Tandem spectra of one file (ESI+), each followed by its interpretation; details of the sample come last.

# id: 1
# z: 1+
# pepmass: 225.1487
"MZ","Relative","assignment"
"207.138","24","C13H19O2+ loss of H2O"
"149.096","16","C10H13O+ loss of C3H8O2"
"123.117","79","C9H15+ loss of C4H6O3"
"123.081","15","C8H11O+ loss of C5H10O2"
"121.102","10","C9H13+ loss of C4H8O3"
"105.070","10","C8H9+ loss of C5H12O3"
"95.086","51","C7H11+ loss of C6H10O3"
"85.029","100","C4H5O2+ loss of C9H16O"
"81.071","25","C6H9+ loss of C7H12O3"
"67.055","14","C5H7+ loss of C8H14O3"
$$$$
Composition C13H21O3+; not identified further. Collision energy 27.5.

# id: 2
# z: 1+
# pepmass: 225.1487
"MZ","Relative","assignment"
"207.138","89","C13H19O2+ loss of H2O"
"189.128","19","C13H17O+ loss of 2 H2O"
"161.133","17","C12H17+ loss of CH2O2 + H2O"
"151.112","100","C10H15O+ loss of C3H6O2"
"119.086","20","C9H11+ loss of C4H10O3"
"107.086","33","C8H11+ loss of C5H10O3"
"105.070","38","C8H9+ loss of C5H12O3"
"95.086","18","C7H11+ loss of C6H10O3"
"93.071","49","C7H9+ loss of C6H12O3"
"81.071","22","C6H9+ loss of C7H12O3"
$$$$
Ion C13H21O3+, likely [M+H]+ of C13H20O3; structure open. Collision energy 27.5.

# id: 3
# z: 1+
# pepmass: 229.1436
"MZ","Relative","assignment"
"229.143","25","C12H21O4+ (precursor)"
"173.118","20","C9H17O3+ loss of C3H4O"
"119.086","8","C9H11+ loss of C3H10O4"
"109.102","82","C8H13+ loss of C4H8O4"
"95.086","8","C7H11+ loss of C5H10O4"
"91.055","7","C7H7+ loss of C5H14O4"
"81.071","17","C6H9+ loss of C6H12O4"
"67.055","100","C5H7+ loss of C7H14O4"
"57.034","18","C3H5O+ loss of C9H16O3"
"55.055","10","C4H7+ loss of C8H14O4"
$$$$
Ion C12H21O4+, likely [M+H]+ of C12H20O4; structure open. Collision energy 27.5.

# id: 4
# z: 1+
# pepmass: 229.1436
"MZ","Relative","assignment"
"173.133","24",""
"159.117","28",""
"145.101","32","C11H13+ loss of CH8O4"
"133.101","25","C10H13+ loss of C2H8O4"
"127.112","31","C8H15O+ loss of C4H6O3"
"119.086","28","C9H11+ loss of C3H10O4"
"109.102","100","C8H13+ loss of C4H8O4"
"105.070","26","C8H9+ loss of C4H12O4"
"81.071","31","C6H9+ loss of C6H12O4"
"67.055","30","C5H7+ loss of C7H14O4"
$$$$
Ion C12H21O4+, likely [M+H]+ of C12H20O4; structure open. Collision energy 27.5.

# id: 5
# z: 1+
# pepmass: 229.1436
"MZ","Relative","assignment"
"229.143","24","C12H21O4+ (precursor)"
"173.118","26","C9H17O3+ loss of C3H4O"
"119.086","9","C9H11+ loss of C3H10O4"
"109.102","93","C8H13+ loss of C4H8O4"
"95.086","7","C7H11+ loss of C5H10O4"
"83.086","8","C6H11+ loss of C6H10O4"
"81.071","15","C6H9+ loss of C6H12O4"
"67.055","100","C5H7+ loss of C7H14O4"
"57.034","18","C3H5O+ loss of C9H16O3"
"55.055","9","C4H7+ loss of C8H14O4"
$$$$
Ion C12H21O4+, likely [M+H]+ of C12H20O4; structure open. Collision energy 27.5.

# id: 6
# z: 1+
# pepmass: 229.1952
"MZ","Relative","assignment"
"229.195","100","C17H25+ (precursor)"
"173.133","27","C13H17+ loss of C4H8"
"159.117","24","C12H15+ loss of C5H10"
"145.101","22","C11H13+ loss of C6H12"
"133.101","19","C10H13+ loss of C7H12"
"119.086","22","C9H11+ loss of C8H14"
"105.070","24","C8H9+ loss of C9H16"
"95.086","23","C7H11+ loss of C10H14"
"93.071","18","C7H9+ loss of C10H16"
"81.071","26","C6H9+ loss of C11H16"
$$$$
Composition C17H25+; not identified further. Collision energy 27.5.

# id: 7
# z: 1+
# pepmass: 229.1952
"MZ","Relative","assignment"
"229.195","100","C17H25+ (precursor)"
"187.148","91","C14H19+ loss of C3H6"
"173.133","65","C13H17+ loss of C4H8"
"159.117","41","C12H15+ loss of C5H10"
"145.101","36","C11H13+ loss of C6H12"
"133.101","17","C10H13+ loss of C7H12"
"131.086","23","C10H11+ loss of C7H14"
"119.086","28","C9H11+ loss of C8H14"
"105.070","26","C8H9+ loss of C9H16"
"81.071","17","C6H9+ loss of C11H16"
$$$$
Composition C17H25+; not identified further. Collision energy 27.5.

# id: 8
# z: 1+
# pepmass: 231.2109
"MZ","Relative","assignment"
"231.211","100","C17H27+ (precursor)"
"161.133","39","C12H17+ loss of C5H10"
"149.133","37","C11H17+ loss of C6H10"
"135.117","34","C10H15+ loss of C7H12"
"119.086","35","C9H11+ loss of C8H16"
"107.086","35","C8H11+ loss of C9H16"
"105.070","36","C8H9+ loss of C9H18"
"95.086","42","C7H11+ loss of C10H16"
"93.070","37","C7H9+ loss of C10H18"
"81.071","49","C6H9+ loss of C11H18"
$$$$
Composition C17H27+; not identified further. Collision energy 27.5.

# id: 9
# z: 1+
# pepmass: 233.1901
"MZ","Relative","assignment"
"233.190","100","C16H25O+ (precursor)"
"215.180","68","C16H23+ loss of H2O"
"135.117","52","C10H15+ loss of C6H10O"
"121.101","42","C9H13+ loss of C7H12O"
"107.086","44","C8H11+ loss of C8H14O"
"93.070","75","C7H9+ loss of C9H16O"
"91.055","35","C7H7+ loss of C9H18O"
"81.071","42","C6H9+ loss of C10H16O"
"79.055","65","C6H7+ loss of C10H18O"
"67.055","38","C5H7+ loss of C11H18O"
$$$$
Composition C16H25O+; not identified further. Collision energy 27.5.

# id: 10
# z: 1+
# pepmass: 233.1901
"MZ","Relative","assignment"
"233.190","100","C16H25O+ (precursor)"
"215.180","66","C16H23+ loss of H2O"
"135.117","51","C10H15+ loss of C6H10O"
"121.101","43","C9H13+ loss of C7H12O"
"107.086","45","C8H11+ loss of C8H14O"
"93.070","72","C7H9+ loss of C9H16O"
"91.055","32","C7H7+ loss of C9H18O"
"81.071","44","C6H9+ loss of C10H16O"
"79.055","67","C6H7+ loss of C10H18O"
"67.055","41","C5H7+ loss of C11H18O"
$$$$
Composition C16H25O+; not identified further. Collision energy 27.5.

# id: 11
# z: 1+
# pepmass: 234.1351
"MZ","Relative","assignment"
"234.135","63","C11H16N5O+ (precursor)"
"190.109","2",""
"137.046","1",""
"136.062","100","C5H6N5+ loss of C6H10O"
"119.035","3",""
"94.041","1",""
"81.071","4","C6H9+ loss of C5H7N5O"
"79.055","1",""
"57.034","2",""
$$$$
Composition C11H16N5O+; not identified further. Likely class: Imidazopyrimidines. Collision energy 27.5.

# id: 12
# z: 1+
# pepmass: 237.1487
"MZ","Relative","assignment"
"177.128","6","C12H17O+ loss of C2H4O2"
"95.086","6","C7H11+ loss of C7H10O3"
"95.050","100","C6H7O+ loss of C8H14O2"
"93.071","5","C7H9+ loss of C7H12O3"
"91.055","5","C7H7+ loss of C7H14O3"
"81.071","7","C6H9+ loss of C8H12O3"
"81.034","4","C5H5O+ loss of C9H16O2"
"79.055","5","C6H7+ loss of C8H14O3"
"67.055","6","C5H7+ loss of C9H14O3"
"55.055","6","C4H7+ loss of C10H14O3"
$$$$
Composition C14H21O3+; not identified further. Collision energy 27.5.

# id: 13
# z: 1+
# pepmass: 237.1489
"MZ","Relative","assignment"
"237.148","14","C14H21O3+ (precursor)"
"125.060","10","C7H9O2+ loss of C7H12O"
"115.039","41","C5H7O3+ loss of C9H14"
"107.086","10","C8H11+ loss of C6H10O3"
"97.065","15","C6H9O+ loss of C8H12O2"
"91.055","12","C7H7+ loss of C7H14O3"
"87.045","100","C4H7O2+ loss of C10H14O"
"81.071","16","C6H9+ loss of C8H12O3"
"79.055","12","C6H7+ loss of C8H14O3"
"67.055","14","C5H7+ loss of C9H14O3"
$$$$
Composition C14H21O3+; not identified further. Collision energy 27.5.

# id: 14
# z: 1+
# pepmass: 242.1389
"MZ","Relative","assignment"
"242.138","14","C12H20NO4+ (precursor)"
"145.050","14","C6H9O4+ loss of C6H11N"
"142.086","50","C7H12NO2+ loss of C5H8O2"
"125.060","16","C7H9O2+ loss of C5H11NO2"
"124.076","46","C7H10NO+ loss of C5H10O3"
"83.050","100","C5H7O+ loss of C7H13NO3"
"82.066","21","C5H8N+ loss of C7H12O4"
"81.034","22","C5H5O+ loss of C7H15NO3"
"80.050","29","C5H6N+ loss of C7H14O4"
"55.055","25","C4H7+ loss of C8H13NO4"
$$$$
Ion C12H20NO4+, likely [M+H]+ of C12H19NO4; structure open. Likely class: Tropane alkaloids. Collision energy 27.5.

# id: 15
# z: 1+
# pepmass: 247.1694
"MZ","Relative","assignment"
"247.170","62","C16H23O2+ (precursor)"
"229.159","31","C16H21O+ loss of H2O"
"201.164","100","C15H21+ loss of CH2O2"
"159.117","29","C12H15+ loss of C4H8O2"
"145.101","37","C11H13+ loss of C5H10O2"
"131.086","53","C10H11+ loss of C6H12O2"
"105.070","33","C8H9+ loss of C8H14O2"
"93.070","32","C7H9+ loss of C9H14O2"
"91.055","33","C7H7+ loss of C9H16O2"
"79.055","33","C6H7+ loss of C10H16O2"
$$$$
Composition C16H23O2+; not identified further. Collision energy 27.5.

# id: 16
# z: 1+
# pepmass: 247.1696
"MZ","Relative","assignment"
"247.170","100","C16H23O2+ (precursor)"
"145.101","57","C11H13+ loss of C5H10O2"
"119.086","45","C9H11+ loss of C7H12O2"
"107.086","63","C8H11+ loss of C8H12O2"
"105.070","53","C8H9+ loss of C8H14O2"
"95.086","40","C7H11+ loss of C9H12O2"
"93.071","67","C7H9+ loss of C9H14O2"
"91.055","53","C7H7+ loss of C9H16O2"
"81.071","57","C6H9+ loss of C10H14O2"
"79.055","45","C6H7+ loss of C10H16O2"
$$$$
Composition C16H23O2+; not identified further. Collision energy 27.5.

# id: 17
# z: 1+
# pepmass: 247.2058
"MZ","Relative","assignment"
"189.164","52","C14H21+ loss of C3H6O"
"173.133","31","C13H17+ loss of C4H10O"
"147.117","30","C11H15+ loss of C6H12O"
"133.101","100","C10H13+ loss of C7H14O"
"121.102","28","C9H13+ loss of C8H14O"
"119.086","38","C9H11+ loss of C8H16O"
"107.086","36","C8H11+ loss of C9H16O"
"105.070","49","C8H9+ loss of C9H18O"
"95.086","29","C7H11+ loss of C10H16O"
"93.071","28","C7H9+ loss of C10H18O"
$$$$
Composition C17H27O+; not identified further. Collision energy 27.5.

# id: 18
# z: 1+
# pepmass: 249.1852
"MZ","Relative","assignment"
"249.185","64","C16H25O2+ (precursor)"
"135.117","34","C10H15+ loss of C6H10O2"
"121.101","46","C9H13+ loss of C7H12O2"
"107.086","54","C8H11+ loss of C8H14O2"
"105.070","28","C8H9+ loss of C8H16O2"
"93.070","100","C7H9+ loss of C9H16O2"
"91.055","37","C7H7+ loss of C9H18O2"
"81.071","35","C6H9+ loss of C10H16O2"
"79.055","80","C6H7+ loss of C10H18O2"
"67.055","29","C5H7+ loss of C11H18O2"
$$$$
Composition C16H25O2+; not identified further. Collision energy 27.5.

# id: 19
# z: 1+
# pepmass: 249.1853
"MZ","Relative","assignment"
"249.185","60","C16H25O2+ (precursor)"
"135.117","39","C10H15+ loss of C6H10O2"
"121.102","45","C9H13+ loss of C7H12O2"
"107.086","41","C8H11+ loss of C8H14O2"
"105.070","26","C8H9+ loss of C8H16O2"
"93.071","87","C7H9+ loss of C9H16O2"
"91.055","43","C7H7+ loss of C9H18O2"
"81.071","34","C6H9+ loss of C10H16O2"
"79.055","100","C6H7+ loss of C10H18O2"
"67.055","26","C5H7+ loss of C11H18O2"
$$$$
Composition C16H25O2+; not identified further. Collision energy 27.5.

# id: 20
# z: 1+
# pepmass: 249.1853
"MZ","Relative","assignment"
"249.185","61","C16H25O2+ (precursor)"
"135.117","29","C10H15+ loss of C6H10O2"
"121.102","90","C9H13+ loss of C7H12O2"
"107.086","48","C8H11+ loss of C8H14O2"
"95.086","25","C7H11+ loss of C9H14O2"
"93.071","100","C7H9+ loss of C9H16O2"
"91.055","37","C7H7+ loss of C9H18O2"
"81.071","32","C6H9+ loss of C10H16O2"
"79.055","70","C6H7+ loss of C10H18O2"
"67.055","51","C5H7+ loss of C11H18O2"
$$$$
Composition C16H25O2+; not identified further. Collision energy 27.5.

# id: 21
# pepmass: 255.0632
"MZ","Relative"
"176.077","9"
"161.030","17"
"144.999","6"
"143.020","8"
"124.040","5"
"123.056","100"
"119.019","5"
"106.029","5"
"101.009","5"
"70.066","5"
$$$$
Unknown. Collision energy 27.5.

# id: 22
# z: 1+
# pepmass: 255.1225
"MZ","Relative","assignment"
"255.123","95","C13H19O5+ (precursor)"
"153.091","80","C9H13O2+ loss of C4H6O3"
"135.081","100","C9H11O+ loss of C4H8O4"
"125.096","77","C8H13O+ loss of C5H6O4"
"117.070","51","C9H9+ loss of C4H10O5"
"107.086","73","C8H11+ loss of C5H8O5"
"98.985","48",""
"93.070","68","C7H9+ loss of C6H10O5"
"91.055","60","C7H7+ loss of C6H12O5"
"79.055","73","C6H7+ loss of C7H12O5"
$$$$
Composition C13H19O5+; not identified further. Collision energy 27.5.

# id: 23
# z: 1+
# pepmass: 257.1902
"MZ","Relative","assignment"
"257.190","100","C18H25O+ (precursor)"
"199.148","38","C15H19+ loss of C3H6O"
"173.133","26","C13H17+ loss of C5H8O"
"159.117","22","C12H15+ loss of C6H10O"
"157.101","26","C12H13+ loss of C6H12O"
"145.101","19","C11H13+ loss of C7H12O"
"143.086","20","C11H11+ loss of C7H14O"
"121.102","79","C9H13+ loss of C9H12O"
"119.086","26","C9H11+ loss of C9H14O"
"105.070","28","C8H9+ loss of C10H16O"
$$$$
Composition C18H25O+; not identified further. Collision energy 27.5.

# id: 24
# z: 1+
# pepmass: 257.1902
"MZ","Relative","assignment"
"257.190","59","C18H25O+ (precursor)"
"239.180","44","C18H23+ loss of H2O"
"183.117","40","C14H15+ loss of C4H10O"
"171.117","43","C13H15+ loss of C5H10O"
"159.117","47","C12H15+ loss of C6H10O"
"157.101","37","C12H13+ loss of C6H12O"
"145.101","70","C11H13+ loss of C7H12O"
"131.086","100","C10H11+ loss of C8H14O"
"129.070","48","C10H9+ loss of C8H16O"
"117.070","56","C9H9+ loss of C9H16O"
$$$$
Composition C18H25O+; not identified further. Collision energy 27.5.

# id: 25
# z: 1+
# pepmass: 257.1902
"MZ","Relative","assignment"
"257.190","74","C18H25O+ (precursor)"
"239.180","34","C18H23+ loss of H2O"
"171.117","35","C13H15+ loss of C5H10O"
"159.117","31","C12H15+ loss of C6H10O"
"157.101","39","C12H13+ loss of C6H12O"
"145.101","85","C11H13+ loss of C7H12O"
"131.086","100","C10H11+ loss of C8H14O"
"129.070","27","C10H9+ loss of C8H16O"
"117.070","59","C9H9+ loss of C9H16O"
"91.055","26","C7H7+ loss of C11H18O"
$$$$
Composition C18H25O+; not identified further. Collision energy 27.5.

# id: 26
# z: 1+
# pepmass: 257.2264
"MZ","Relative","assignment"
"257.227","100","C19H29+ (precursor)"
"201.164","20","C15H21+ loss of C4H8"
"147.117","18","C11H15+ loss of C8H14"
"119.086","21","C9H11+ loss of C10H18"
"109.102","24","C8H13+ loss of C11H16"
"107.086","24","C8H11+ loss of C11H18"
"105.070","19","C8H9+ loss of C11H20"
"95.086","31","C7H11+ loss of C12H18"
"93.070","18","C7H9+ loss of C12H20"
"81.071","21","C6H9+ loss of C13H20"
$$$$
Composition C19H29+; not identified further. Collision energy 27.5.

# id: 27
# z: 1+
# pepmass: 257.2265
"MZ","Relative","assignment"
"257.226","100","C19H29+ (precursor)"
"229.195","70","C17H25+ loss of C2H4"
"187.148","100","C14H19+ loss of C5H10"
"173.133","30","C13H17+ loss of C6H12"
"159.117","22","C12H15+ loss of C7H14"
"145.101","28","C11H13+ loss of C8H16"
"119.086","19","C9H11+ loss of C10H18"
"107.086","17","C8H11+ loss of C11H18"
"95.086","27","C7H11+ loss of C12H18"
"81.071","19","C6H9+ loss of C13H20"
$$$$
Composition C19H29+; not identified further. Collision energy 27.5.

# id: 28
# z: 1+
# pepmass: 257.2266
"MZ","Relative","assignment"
"257.226","90","C19H29+ (precursor)"
"229.195","56","C17H25+ loss of C2H4"
"187.148","100","C14H19+ loss of C5H10"
"173.133","32","C13H17+ loss of C6H12"
"159.117","25","C12H15+ loss of C7H14"
"145.101","37","C11H13+ loss of C8H16"
"119.086","21","C9H11+ loss of C10H18"
"107.086","19","C8H11+ loss of C11H18"
"95.086","28","C7H11+ loss of C12H18"
"81.071","21","C6H9+ loss of C13H20"
$$$$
Composition C19H29+; not identified further. Collision energy 27.5.

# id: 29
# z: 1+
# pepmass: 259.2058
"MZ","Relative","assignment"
"259.206","100","C18H27O+ (precursor)"
"201.164","28","C15H21+ loss of C3H6O"
"175.148","77","C13H19+ loss of C5H8O"
"161.133","29","C12H17+ loss of C6H10O"
"159.117","29","C12H15+ loss of C6H12O"
"145.101","26","C11H13+ loss of C7H14O"
"133.101","31","C10H13+ loss of C8H14O"
"123.117","22","C9H15+ loss of C9H12O"
"119.086","42","C9H11+ loss of C9H16O"
"69.071","28","C5H9+ loss of C13H18O"
$$$$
Composition C18H27O+; not identified further. Likely class: Prenol lipids. Collision energy 27.5.

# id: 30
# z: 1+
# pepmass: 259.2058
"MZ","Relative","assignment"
"259.206","100","C18H27O+ (precursor)"
"175.148","91","C13H19+ loss of C5H8O"
"161.133","36","C12H17+ loss of C6H10O"
"159.117","37","C12H15+ loss of C6H12O"
"145.101","37","C11H13+ loss of C7H14O"
"133.101","38","C10H13+ loss of C8H14O"
"119.086","54","C9H11+ loss of C9H16O"
"105.070","33","C8H9+ loss of C10H18O"
"71.050","27","C4H7O+ loss of C14H20"
"69.071","40","C5H9+ loss of C13H18O"
$$$$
Composition C18H27O+; not identified further. Likely class: Prenol lipids. Collision energy 27.5.

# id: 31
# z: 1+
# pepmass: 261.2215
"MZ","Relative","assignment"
"261.221","100","C18H29O+ (precursor)"
"135.117","36","C10H15+ loss of C8H14O"
"121.101","44","C9H13+ loss of C9H16O"
"107.086","52","C8H11+ loss of C10H18O"
"95.086","36","C7H11+ loss of C11H18O"
"93.070","82","C7H9+ loss of C11H20O"
"91.055","33","C7H7+ loss of C11H22O"
"81.071","51","C6H9+ loss of C12H20O"
"79.055","63","C6H7+ loss of C12H22O"
"67.055","44","C5H7+ loss of C13H22O"
$$$$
Composition C18H29O+; not identified further. Collision energy 27.5.

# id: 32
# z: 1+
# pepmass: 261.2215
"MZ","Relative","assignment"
"261.221","100","C18H29O+ (precursor)"
"135.117","35","C10H15+ loss of C8H14O"
"121.101","44","C9H13+ loss of C9H16O"
"107.086","47","C8H11+ loss of C10H18O"
"95.086","37","C7H11+ loss of C11H18O"
"93.070","77","C7H9+ loss of C11H20O"
"91.055","31","C7H7+ loss of C11H22O"
"81.071","47","C6H9+ loss of C12H20O"
"79.055","60","C6H7+ loss of C12H22O"
"67.055","43","C5H7+ loss of C13H22O"
$$$$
Composition C18H29O+; not identified further. Collision energy 27.5.

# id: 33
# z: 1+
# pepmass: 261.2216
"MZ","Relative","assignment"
"261.222","100","C18H29O+ (precursor)"
"243.211","31","C18H27+ loss of H2O"
"135.117","37","C10H15+ loss of C8H14O"
"121.102","42","C9H13+ loss of C9H16O"
"107.086","47","C8H11+ loss of C10H18O"
"95.086","35","C7H11+ loss of C11H18O"
"93.071","75","C7H9+ loss of C11H20O"
"81.071","49","C6H9+ loss of C12H20O"
"79.055","59","C6H7+ loss of C12H22O"
"67.055","44","C5H7+ loss of C13H22O"
$$$$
Composition C18H29O+; not identified further. Collision energy 27.5.

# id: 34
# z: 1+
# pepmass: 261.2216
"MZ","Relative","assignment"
"261.221","100","C18H29O+ (precursor)"
"243.211","33","C18H27+ loss of H2O"
"135.117","37","C10H15+ loss of C8H14O"
"121.102","45","C9H13+ loss of C9H16O"
"107.086","50","C8H11+ loss of C10H18O"
"95.086","38","C7H11+ loss of C11H18O"
"93.070","80","C7H9+ loss of C11H20O"
"81.071","51","C6H9+ loss of C12H20O"
"79.055","63","C6H7+ loss of C12H22O"
"67.055","43","C5H7+ loss of C13H22O"
$$$$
Composition C18H29O+; not identified further. Collision energy 27.5.

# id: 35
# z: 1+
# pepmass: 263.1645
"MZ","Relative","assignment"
"263.164","90","C16H23O3+ (precursor)"
"199.148","48","C15H19+ loss of CH2O2 + H2O"
"157.101","43","C12H13+ loss of C4H10O3"
"147.081","73","C10H11O+ loss of C6H12O2"
"119.086","100","C9H11+ loss of C7H12O3"
"93.071","48","C7H9+ loss of C9H14O3"
"91.055","70","C7H7+ loss of C9H16O3"
"81.071","82","C6H9+ loss of C10H14O3"
"79.055","84","C6H7+ loss of C10H16O3"
"69.071","43","C5H9+ loss of C11H14O3"
$$$$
Composition C16H23O3+; not identified further. Collision energy 27.5.

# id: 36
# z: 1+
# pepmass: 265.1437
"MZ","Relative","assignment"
"265.143","100","C15H21O4+ (precursor)"
"163.112","27","C11H15O+ loss of C4H6O3"
"145.101","29","C11H13+ loss of C4H8O4"
"121.101","29","C9H13+ loss of C6H8O4"
"107.050","29","C7H7O+ loss of C8H14O3"
"93.070","34","C7H9+ loss of C8H12O4"
"91.055","25","C7H7+ loss of C8H14O4"
"81.071","26","C6H9+ loss of C9H12O4"
"79.055","46","C6H7+ loss of C9H14O4"
"67.055","41","C5H7+ loss of C10H14O4"
$$$$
Composition C15H21O4+; not identified further. Collision energy 27.5.

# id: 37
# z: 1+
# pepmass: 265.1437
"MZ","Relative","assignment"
"265.144","100","C15H21O4+ (precursor)"
"163.112","22","C11H15O+ loss of C4H6O3"
"145.101","29","C11H13+ loss of C4H8O4"
"121.102","26","C9H13+ loss of C6H8O4"
"107.050","30","C7H7O+ loss of C8H14O3"
"93.071","33","C7H9+ loss of C8H12O4"
"91.055","24","C7H7+ loss of C8H14O4"
"81.071","24","C6H9+ loss of C9H12O4"
"79.055","45","C6H7+ loss of C9H14O4"
"67.055","36","C5H7+ loss of C10H14O4"
$$$$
Composition C15H21O4+; not identified further. Collision energy 27.5.

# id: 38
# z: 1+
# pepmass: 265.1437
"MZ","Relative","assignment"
"265.144","100","C15H21O4+ (precursor)"
"250.099","24",""
"235.076","23",""
"173.096","27","C12H13O+ loss of C3H8O3"
"145.101","25","C11H13+ loss of C4H8O4"
"107.050","35","C7H7O+ loss of C8H14O3"
"93.071","28","C7H9+ loss of C8H12O4"
"81.071","31","C6H9+ loss of C9H12O4"
"79.055","41","C6H7+ loss of C9H14O4"
"67.055","43","C5H7+ loss of C10H14O4"
$$$$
Composition C15H21O4+; not identified further. Collision energy 27.5.

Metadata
Source given for the study: Lycium chinense
Acquired on: Q Exactive
Dataset: Reference metabolome of Lycium chinense, several tissues, redundant spectra removed
